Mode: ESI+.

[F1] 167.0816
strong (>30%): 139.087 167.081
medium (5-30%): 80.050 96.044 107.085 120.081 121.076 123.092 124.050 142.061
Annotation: C8H11N2O2+; most likely C8H10N2O2 as [M+H]+. No structure assigned. (p = 0.95). tR 84 s.
Annotated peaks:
m/z 80.050 C5H6N+ loss of C3H5NO2
m/z 96.044 C5H6NO+ loss of C3H5NO
m/z 121.076 C7H9N2+ loss of CH2O2
m/z 123.092 C7H11N2+ loss of CO2
m/z 139.087 C7H11N2O+ loss of CO
m/z 167.081 C8H11N2O2+ (precursor)

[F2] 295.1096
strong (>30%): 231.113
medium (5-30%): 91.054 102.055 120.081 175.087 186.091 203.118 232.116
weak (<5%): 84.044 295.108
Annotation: C14H19N2O3S+; most likely C14H18N2O3S as [M+H]+. No structure assigned. (p = 0.91). tR 95 s.
Annotated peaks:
m/z 91.054 C7H7+
m/z 102.055 C4H8NO2+
m/z 120.081 C8H10N+
m/z 175.087 C10H11N2O+
m/z 186.091 C12H12NO+
m/z 203.118 C12H15N2O+ loss of C2H4O2S
m/z 231.113 C13H15N2O2+ loss of CH4OS
m/z 295.108 C14H19N2O3S+ (precursor)

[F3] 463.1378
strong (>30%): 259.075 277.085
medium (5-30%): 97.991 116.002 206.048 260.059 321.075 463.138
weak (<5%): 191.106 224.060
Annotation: Unknown. tR 101 s.

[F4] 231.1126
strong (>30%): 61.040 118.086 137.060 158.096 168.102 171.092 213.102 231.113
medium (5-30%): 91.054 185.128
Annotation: Composition C13H15N2O2+; not identified further. (p = 1.00). tR 102 s.
Annotated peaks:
m/z 91.054 C7H7+
m/z 137.060 C8H9O2+ loss of C5H6N2
m/z 158.096 C11H12N+ loss of C2H3NO2
m/z 171.092 C11H11N2+ loss of C2H4O2
m/z 213.102 C13H13N2O+ loss of H2O
m/z 231.113 C13H15N2O2+ (precursor)

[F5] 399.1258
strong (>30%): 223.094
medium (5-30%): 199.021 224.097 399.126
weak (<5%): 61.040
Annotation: C16H24NaO10+; most likely C16H24O10 as [M+Na]+. No structure assigned. (p = 0.96). tR 105 s.
Annotated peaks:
m/z 199.021 C6H8NaO6+
m/z 223.094 C10H16NaO4+
m/z 399.126 C16H24NaO10+ (precursor)

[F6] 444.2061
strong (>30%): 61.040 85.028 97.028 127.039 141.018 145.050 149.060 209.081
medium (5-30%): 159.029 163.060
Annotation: C17H34NO12+; most likely C17H30O12 as [M+NH4]+. No structure assigned. (p = 0.94). tR 105 s.
Annotated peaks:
m/z 85.028 C4H5O2+
m/z 97.028 C5H5O2+
m/z 127.039 C6H7O3+
m/z 141.018 C6H5O4+
m/z 145.050 C6H9O4+
m/z 149.060 C9H9O2+
m/z 159.029 C6H7O5+
m/z 163.060 C6H11O5+
m/z 209.081 C11H13O4+

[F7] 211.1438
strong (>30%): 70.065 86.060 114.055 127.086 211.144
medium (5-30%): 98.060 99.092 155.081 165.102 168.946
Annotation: C11H19N2O2+; most likely C11H18N2O2 as [M+H]+. No structure assigned. (p = 0.90). tR 110 s.
Structure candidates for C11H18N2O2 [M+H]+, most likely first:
Cyclo(proline-leucine), CC(C)CC1NC(=O)C2CCCN2C1=O, p=30%
not listed, p=70%
Annotated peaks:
m/z 70.065 C4H8N+
m/z 86.060 C4H8NO+
m/z 98.060 C5H8NO+
m/z 99.092 C5H11N2+
m/z 114.055 C5H8NO2+ loss of C6H11N
m/z 127.086 C6H11N2O+ loss of C5H8O
m/z 155.081 C7H11N2O2+ loss of C4H8
m/z 165.102 C9H13N2O+ loss of C2H6O
m/z 211.144 C11H19N2O2+ (precursor)

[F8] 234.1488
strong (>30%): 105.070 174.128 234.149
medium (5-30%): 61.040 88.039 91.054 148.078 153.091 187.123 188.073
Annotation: Composition C14H20NO2+; not identified further. (p = 0.99). tR 112 s.
Annotated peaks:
m/z 88.039 C3H6NO2+
m/z 91.054 C7H7+
m/z 105.070 C8H9+
m/z 153.091 C9H13O2+ loss of C5H7N
m/z 174.128 C12H16N+ loss of C2H4O2
m/z 234.149 C14H20NO2+ (precursor)

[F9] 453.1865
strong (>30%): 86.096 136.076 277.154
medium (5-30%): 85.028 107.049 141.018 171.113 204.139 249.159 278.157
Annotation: C21H29N2O9+; most likely C21H28N2O9 as [M+H]+. No structure assigned. (p = 0.99). tR 115 s.
Structure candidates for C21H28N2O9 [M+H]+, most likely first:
CC(C)CC1NC(=O)C(Cc2ccc(OC3OC(C(=O)O)C(O)C(O)C3O)cc2)NC1=O (in silico), p=16%
CCC(C)C1NC(=O)C(Cc2ccc(OC3OC(C(=O)O)C(O)C(O)C3O)cc2)NC1=O (in silico), p=5%
not listed, p=79%
Annotated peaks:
m/z 85.028 C4H5O2+
m/z 86.096 C5H12N+
m/z 107.049 C7H7O+
m/z 136.076 C8H10NO+
m/z 141.018 C6H5O4+
m/z 171.113 C8H15N2O2+
m/z 204.139 C13H18NO+
m/z 249.159 C14H21N2O2+
m/z 277.154 C15H21N2O3+

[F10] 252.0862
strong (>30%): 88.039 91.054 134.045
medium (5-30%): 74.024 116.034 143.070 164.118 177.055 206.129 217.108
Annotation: [M+H]+ of Phenylacetylaspartic acid (C12H13NO5); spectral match. O=C(O)CC(NC(=O)Cc1ccccc1)C(=O)O. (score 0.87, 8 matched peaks). tR 117 s.
Annotated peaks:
m/z 74.024 C2H4NO2+
m/z 88.039 C3H6NO2+
m/z 91.054 C7H7+ benzyl/tropylium
m/z 116.034 C4H6NO3+
m/z 134.045 C4H8NO4+ (*NC(CC(=O)O)C(=O)O)

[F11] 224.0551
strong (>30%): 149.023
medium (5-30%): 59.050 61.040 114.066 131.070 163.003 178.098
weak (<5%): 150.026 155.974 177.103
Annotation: Composition C10H10NO5+; not identified further. (p = 0.98). tR 119 s.
Annotated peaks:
m/z 149.023 C8H5O3+ loss of C2H5NO2

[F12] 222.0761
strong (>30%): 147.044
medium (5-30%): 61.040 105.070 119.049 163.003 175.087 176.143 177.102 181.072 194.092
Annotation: Composition C11H12NO4+; not identified further. (p = 0.94). tR 122 s.
Annotated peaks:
m/z 105.070 C8H9+
m/z 119.049 C8H7O+
m/z 147.044 C9H7O2+ loss of C2H5NO2

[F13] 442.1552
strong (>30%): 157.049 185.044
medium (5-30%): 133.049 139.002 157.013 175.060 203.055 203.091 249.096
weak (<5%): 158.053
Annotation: C16H28NO13+; most likely C16H24O13 as [M+NH4]+. No structure assigned. Class: Carboxylic acids and derivatives. (p = 1.00). tR 127 s.
Annotated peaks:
m/z 133.049 C5H9O4+
m/z 157.013 C6H5O5+
m/z 157.049 C7H9O4+
m/z 175.060 C7H11O5+
m/z 185.044 C8H9O5+
m/z 203.055 C8H11O6+
m/z 203.091 C9H15O5+
m/z 249.096 C10H17O7+

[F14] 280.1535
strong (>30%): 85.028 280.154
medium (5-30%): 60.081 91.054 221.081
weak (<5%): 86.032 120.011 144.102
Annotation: C15H22NO4, seen as [M]+. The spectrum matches Phenylacetyl-carnitine, C[N+](C)(C)CC(CC(=O)O)OC(=O)Cc1ccccc1 (MSI level 2). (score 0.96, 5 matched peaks). tR 130 s.
Annotated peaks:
m/z 60.081 C3H10N+ protonated trimethylamine
m/z 85.028 C4H5O2+ acylcarnitine marker
m/z 91.054 C7H7+ benzyl/tropylium
m/z 144.102 C7H14NO2+
m/z 221.081 C12H13O4+ (*CC(CC(=O)O)OC(=O)Cc1ccccc1)
m/z 280.154 C15H22NO4+ (precursor)

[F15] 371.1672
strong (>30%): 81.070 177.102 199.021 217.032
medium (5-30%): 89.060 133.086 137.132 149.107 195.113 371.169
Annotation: C16H28NaO8+; most likely C16H28O8 as [M+Na]+. No structure assigned. (p = 0.92). tR 130 s.
Annotated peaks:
m/z 81.070 C6H9+
m/z 89.060 C4H9O2+
m/z 133.086 C6H13O3+
m/z 137.132 C10H17+
m/z 199.021 C6H8NaO6+
m/z 217.032 C6H10NaO7+
m/z 371.169 C16H28NaO8+ (precursor)

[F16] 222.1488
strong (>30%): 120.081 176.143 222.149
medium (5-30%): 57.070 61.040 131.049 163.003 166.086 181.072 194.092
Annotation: Composition C13H20NO2+; not identified further. (p = 1.00). tR 131 s.
Annotated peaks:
m/z 57.070 C4H9+
m/z 120.081 C8H10N+
m/z 166.086 C9H12NO2+ loss of C4H8
m/z 176.143 C12H18N+ loss of CH2O2
m/z 222.149 C13H20NO2+ (precursor)

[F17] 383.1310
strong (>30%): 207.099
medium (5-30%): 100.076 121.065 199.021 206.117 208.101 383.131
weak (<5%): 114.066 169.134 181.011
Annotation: C16H24NaO9+; most likely C16H24O9 as [M+Na]+. No structure assigned. (p = 0.98). tR 136 s.
Annotated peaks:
m/z 121.065 C8H9O+
m/z 181.011 C6H6NaO5+
m/z 199.021 C6H8NaO6+
m/z 207.099 C10H16NaO3+
m/z 383.131 C16H24NaO9+ (precursor)

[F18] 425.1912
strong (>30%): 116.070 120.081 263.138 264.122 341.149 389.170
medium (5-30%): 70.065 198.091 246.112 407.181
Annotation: C20H29N2O8+; most likely C20H28N2O8 as [M+H]+. No structure assigned. Class: Carboxylic acids and derivatives. (p = 0.95). tR 137 s.
Structure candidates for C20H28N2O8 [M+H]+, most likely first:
O=C(CNC(Cc1ccccc1)C(=O)N1CCCC1C(=O)O)C(O)C(O)C(O)CO (in silico), p=13%
O=C(O)C1CCCN1C(=O)C(Cc1ccccc1)NCC1(O)OC(CO)C(O)C1O (in silico), p=4%
not listed, p=83%
Annotated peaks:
m/z 70.065 C4H8N+
m/z 116.070 C5H10NO2+
m/z 120.081 C8H10N+
m/z 198.091 C13H12NO+
m/z 246.112 C14H16NO3+
m/z 263.138 C14H19N2O3+
m/z 264.122 C14H18NO4+
m/z 341.149 C19H21N2O4+ loss of CH8O4
m/z 389.170 C20H25N2O6+ loss of 2 H2O
m/z 407.181 C20H27N2O7+ loss of H2O

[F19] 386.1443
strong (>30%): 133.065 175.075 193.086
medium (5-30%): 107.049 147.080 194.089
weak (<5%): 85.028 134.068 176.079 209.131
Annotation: C17H24NO9+; most likely C17H20O9 as [M+NH4]+. No structure assigned. (p = 0.98). tR 138 s.
Annotated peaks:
m/z 107.049 C7H7O+
m/z 133.065 C9H9O+
m/z 147.080 C10H11O+
m/z 175.075 C11H11O2+
m/z 193.086 C11H13O3+

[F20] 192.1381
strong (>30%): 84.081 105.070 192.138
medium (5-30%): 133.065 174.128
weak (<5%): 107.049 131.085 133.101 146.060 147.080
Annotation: Composition C12H18NO+; not identified further. (p = 0.99). tR 141 s.
Annotated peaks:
m/z 84.081 C5H10N+
m/z 105.070 C8H9+ loss of C4H9NO
m/z 107.049 C7H7O+ loss of C5H11N
m/z 133.065 C9H9O+ loss of C3H9N
m/z 133.101 C10H13+ loss of C2H5NO
m/z 147.080 C10H11O+ loss of C2H7N
m/z 174.128 C12H16N+ loss of H2O
m/z 192.138 C12H18NO+ (precursor)

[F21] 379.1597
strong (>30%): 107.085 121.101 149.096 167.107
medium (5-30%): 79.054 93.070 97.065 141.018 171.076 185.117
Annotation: Composition C16H27O10+; not identified further. (p = 0.98). tR 147 s.
Annotated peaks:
m/z 79.054 C6H7+
m/z 93.070 C7H9+
m/z 97.065 C6H9O+
m/z 107.085 C8H11+
m/z 121.101 C9H13+
m/z 141.018 C6H5O4+
m/z 149.096 C10H13O+
m/z 167.107 C10H15O2+
m/z 185.117 C10H17O3+

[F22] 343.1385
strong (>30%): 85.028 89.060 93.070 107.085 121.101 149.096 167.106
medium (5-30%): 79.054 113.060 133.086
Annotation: Composition C16H23O8+; not identified further. (p = 0.98). tR 147 s.
Annotated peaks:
m/z 79.054 C6H7+
m/z 85.028 C4H5O2+
m/z 89.060 C4H9O2+
m/z 93.070 C7H9+
m/z 107.085 C8H11+
m/z 113.060 C6H9O2+
m/z 121.101 C9H13+
m/z 133.086 C6H13O3+
m/z 149.096 C10H13O+
m/z 167.106 C10H15O2+

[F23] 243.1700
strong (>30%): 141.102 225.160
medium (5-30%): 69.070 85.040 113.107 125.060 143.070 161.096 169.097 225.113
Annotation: C12H23N2O3+; most likely C12H22N2O3 as [M+H]+. No structure assigned. (p = 0.98). tR 153 s.
Annotated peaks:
m/z 69.070 C5H9+
m/z 85.040 C3H5N2O+
m/z 113.107 C6H13N2+
m/z 125.060 C7H9O2+
m/z 141.102 C7H13N2O+
m/z 143.070 C7H11O3+
m/z 161.096 C11H13O+ loss of CH10N2O2
m/z 169.097 C8H13N2O2+ loss of C4H10O
m/z 225.160 C12H21N2O2+ loss of H2O

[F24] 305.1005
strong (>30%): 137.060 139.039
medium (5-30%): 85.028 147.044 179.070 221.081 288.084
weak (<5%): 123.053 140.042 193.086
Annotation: Composition C16H17O6+; not identified further. (p = 1.00). tR 154 s.
Annotated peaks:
m/z 85.028 C4H5O2+
m/z 137.060 C8H9O2+
m/z 139.039 C7H7O3+
m/z 147.044 C9H7O2+
m/z 179.070 C10H11O3+
m/z 221.081 C12H13O4+ loss of C4H4O2

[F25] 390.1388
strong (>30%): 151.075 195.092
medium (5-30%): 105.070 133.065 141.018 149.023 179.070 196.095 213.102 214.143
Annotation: Composition C16H24NO10+; not identified further. (p = 1.00). tR 154 s.
Annotated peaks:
m/z 105.070 C8H9+
m/z 133.065 C9H9O+
m/z 141.018 C6H5O4+
m/z 149.023 C8H5O3+
m/z 151.075 C9H11O2+
m/z 179.070 C10H11O3+
m/z 214.143 C11H20NO3+

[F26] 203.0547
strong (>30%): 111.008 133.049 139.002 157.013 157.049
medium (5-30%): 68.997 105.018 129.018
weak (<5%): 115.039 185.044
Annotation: Composition C8H11O6+; not identified further. (p = 1.00). tR 155 s.
Annotated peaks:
m/z 68.997 C3HO2+
m/z 105.018 C3H5O4+ loss of C5H6O2
m/z 111.008 C5H3O3+ loss of C3H8O3
m/z 129.018 C5H5O4+ loss of C3H6O2
m/z 133.049 C5H9O4+ loss of C3H2O2
m/z 157.013 C6H5O5+ loss of C2H6O
m/z 157.049 C7H9O4+ loss of CH2O2

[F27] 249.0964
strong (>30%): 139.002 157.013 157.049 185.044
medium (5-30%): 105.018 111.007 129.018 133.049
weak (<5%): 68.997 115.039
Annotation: C10H17O7+; most likely C10H16O7 as [M+H]+. No structure assigned. Class: Carboxylic acids and derivatives. (p = 1.00). tR 156 s.
Structure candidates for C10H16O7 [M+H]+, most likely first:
5-ethoxy-3-ethoxycarbonyl-3-hydroxy-5-oxopentanoic acid, CCOC(=O)CC(O)(CC(=O)O)C(=O)OCC, p=30%
CCOC(=O)CC(O)(CC(=O)OCC)C(=O)O, p=29%
2-ethoxy-2-(2-ethoxy-2-oxoethyl)butanedioic acid, CCOC(=O)CC(CC(=O)O)(OCC)C(=O)O, p=5%
not listed, p=36%
Annotated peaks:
m/z 105.018 C3H5O4+
m/z 111.007 C5H3O3+
m/z 115.039 C5H7O3+
m/z 129.018 C5H5O4+
m/z 133.049 C5H9O4+
m/z 157.049 C7H9O4+ loss of C3H8O3
m/z 185.044 C8H9O5+ loss of C2H8O2

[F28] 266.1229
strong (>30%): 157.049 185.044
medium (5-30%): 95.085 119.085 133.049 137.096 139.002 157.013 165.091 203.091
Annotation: C10H20NO7+; most likely C10H16O7 as [M+NH4]+. No structure assigned. (p = 0.96). tR 156 s.
Structure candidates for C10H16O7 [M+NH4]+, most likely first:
CCOC(=O)CC(O)(CC(=O)OCC)C(=O)O, p=24%
5-ethoxy-3-ethoxycarbonyl-3-hydroxy-5-oxopentanoic acid, CCOC(=O)CC(O)(CC(=O)O)C(=O)OCC, p=18%
2-ethoxy-3-(2-ethoxy-2-oxoethyl)butanedioic acid, CCOC(=O)CC(C(=O)O)C(OCC)C(=O)O, p=4%
2-ethoxy-2-(2-ethoxy-2-oxoethyl)butanedioic acid, CCOC(=O)CC(CC(=O)O)(OCC)C(=O)O, p=3%
not listed, p=51%
Annotated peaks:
m/z 95.085 C7H11+
m/z 119.085 C9H11+
m/z 133.049 C5H9O4+
m/z 137.096 C9H13O+
m/z 157.049 C7H9O4+
m/z 185.044 C8H9O5+ loss of C2H11NO2
m/z 203.091 C9H15O5+ loss of CH5NO2

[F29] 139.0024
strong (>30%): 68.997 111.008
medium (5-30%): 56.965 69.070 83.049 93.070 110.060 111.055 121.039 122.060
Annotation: Composition C6H3O4+; not identified further. (p = 0.93). tR 157 s.
Annotated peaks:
m/z 68.997 C3HO2+ loss of C3H2O2
m/z 111.008 C5H3O3+ loss of CO

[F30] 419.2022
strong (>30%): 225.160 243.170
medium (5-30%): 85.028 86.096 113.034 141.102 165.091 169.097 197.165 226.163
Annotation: C18H31N2O9+; most likely C18H30N2O9 as [M+H]+. No structure assigned. (p = 0.98). tR 159 s.
Annotated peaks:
m/z 85.028 C4H5O2+
m/z 86.096 C5H12N+
m/z 113.034 C4H5N2O2+
m/z 141.102 C7H13N2O+
m/z 165.091 C10H13O2+
m/z 169.097 C8H13N2O2+
m/z 197.165 C11H21N2O+
m/z 225.160 C12H21N2O2+
m/z 243.170 C12H23N2O3+

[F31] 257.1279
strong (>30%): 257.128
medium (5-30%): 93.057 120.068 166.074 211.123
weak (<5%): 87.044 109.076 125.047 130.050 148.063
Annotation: Composition C15H17N2O2+; not identified further. (p = 0.99). tR 163 s.
Annotated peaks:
m/z 87.044 C4H7O2+
m/z 93.057 C6H7N+•
m/z 109.076 C6H9N2+
m/z 120.068 C7H8N2+•
m/z 125.047 C6H7NO2+•
m/z 148.063 C8H8N2O+•
m/z 166.074 C8H10N2O2+•
m/z 211.123 C14H15N2+ loss of CH2O2
m/z 257.128 C15H17N2O2+ (precursor)

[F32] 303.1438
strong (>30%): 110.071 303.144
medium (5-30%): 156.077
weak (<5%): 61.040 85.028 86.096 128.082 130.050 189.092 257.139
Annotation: C15H19N4O3+; most likely C15H18N4O3 as [M+H]+. No structure assigned. (p = 0.92). tR 164 s.
Structure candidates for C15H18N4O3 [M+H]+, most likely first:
Histidinyl-Phenylalanine, NC(Cc1cnc[nH]1)C(=O)NC(Cc1ccccc1)C(=O)O, p=17%
Phe-his, NC(Cc1ccccc1)C(=O)NC(Cc1cnc[nH]1)C(=O)O, p=4%
not listed, p=79%
Annotated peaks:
m/z 110.071 C5H8N3+
m/z 156.077 C6H10N3O2+
m/z 257.139 C14H17N4O+ loss of CH2O2
m/z 303.144 C15H19N4O3+ (precursor)

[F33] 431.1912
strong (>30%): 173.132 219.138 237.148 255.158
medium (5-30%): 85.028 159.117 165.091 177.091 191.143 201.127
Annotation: C20H31O10+; most likely C20H30O10 as [M+H]+. No structure assigned. (p = 0.84). tR 166 s.
Annotated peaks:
m/z 85.028 C4H5O2+
m/z 159.117 C12H15+
m/z 165.091 C10H13O2+
m/z 173.132 C13H17+
m/z 177.091 C11H13O2+
m/z 191.143 C13H19O+
m/z 201.127 C14H17O+
m/z 219.138 C14H19O2+
m/z 237.148 C14H21O3+
m/z 255.158 C14H23O4+

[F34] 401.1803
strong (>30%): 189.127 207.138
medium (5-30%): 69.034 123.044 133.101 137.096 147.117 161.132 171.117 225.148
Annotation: C19H29O9+; most likely C19H28O9 as [M+H]+. No structure assigned. (p = 0.94). tR 168 s.
Annotated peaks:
m/z 69.034 C4H5O+
m/z 123.044 C7H7O2+
m/z 133.101 C10H13+
m/z 137.096 C9H13O+
m/z 147.117 C11H15+
m/z 161.132 C12H17+
m/z 171.117 C13H15+
m/z 189.127 C13H17O+
m/z 207.138 C13H19O2+
m/z 225.148 C13H21O3+

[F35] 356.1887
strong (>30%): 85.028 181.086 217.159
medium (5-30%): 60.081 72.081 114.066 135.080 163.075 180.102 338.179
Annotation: Best ion formula, uncertain: C18H30NO4S+. (p = 0.77). tR 170 s.
Annotated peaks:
m/z 60.081 C3H10N+
m/z 72.081 C4H10N+
m/z 85.028 C4H5O2+
m/z 135.080 C9H11O+
m/z 163.075 C10H11O2+
m/z 180.102 C10H14NO2+
m/z 181.086 C10H13O3+
m/z 217.159 C15H21O+
m/z 338.179 C18H28NO3S+ loss of H2O

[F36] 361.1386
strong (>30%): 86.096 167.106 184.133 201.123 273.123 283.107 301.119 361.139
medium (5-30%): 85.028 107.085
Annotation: Level 4: C18H20N2O6 | [M+H]+. tR 173 s.
Annotated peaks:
m/z 85.028 C4H5O2+
m/z 86.096 C5H12N+
m/z 107.085 C8H11+
m/z 167.106 C10H15O2+
m/z 273.123 C15H17N2O3+ loss of C3H4O3
m/z 283.107 C16H15N2O3+ loss of C2H6O3
m/z 301.119 C16H17N2O4+ loss of C2H4O2
m/z 361.139 C18H21N2O6+ (precursor)

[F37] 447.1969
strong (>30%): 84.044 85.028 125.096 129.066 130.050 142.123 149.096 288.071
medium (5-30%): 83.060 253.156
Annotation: Best ion formula, uncertain: C19H31N2O10+. (p = 0.77). tR 176 s.
Annotated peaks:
m/z 83.060 C4H7N2+
m/z 84.044 C4H6NO+
m/z 85.028 C4H5O2+
m/z 125.096 C8H13O+
m/z 129.066 C5H9N2O2+
m/z 130.050 C5H8NO3+
m/z 142.123 C8H16NO+
m/z 149.096 C10H13O+
m/z 288.071 C11H14NO8+

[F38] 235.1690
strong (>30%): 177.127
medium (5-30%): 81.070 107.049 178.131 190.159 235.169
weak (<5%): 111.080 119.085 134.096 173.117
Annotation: Composition C15H23O2+; not identified further. (p = 1.00). tR 177 s.
Annotated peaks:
m/z 81.070 C6H9+
m/z 107.049 C7H7O+
m/z 111.080 C7H11O+
m/z 177.127 C12H17O+ loss of C3H6O
m/z 235.169 C15H23O2+ (precursor)

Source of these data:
Sample origin: Homo sapiens
Instrument: Q Exactive
Method: C18 RP-UHPLC, positive mode, Q Exactive
Material: urine
Clinical group: type 1 diabetes, overweight
Title: IIN - Seed Urine Data
Tags: Urine, Diabetes, Human
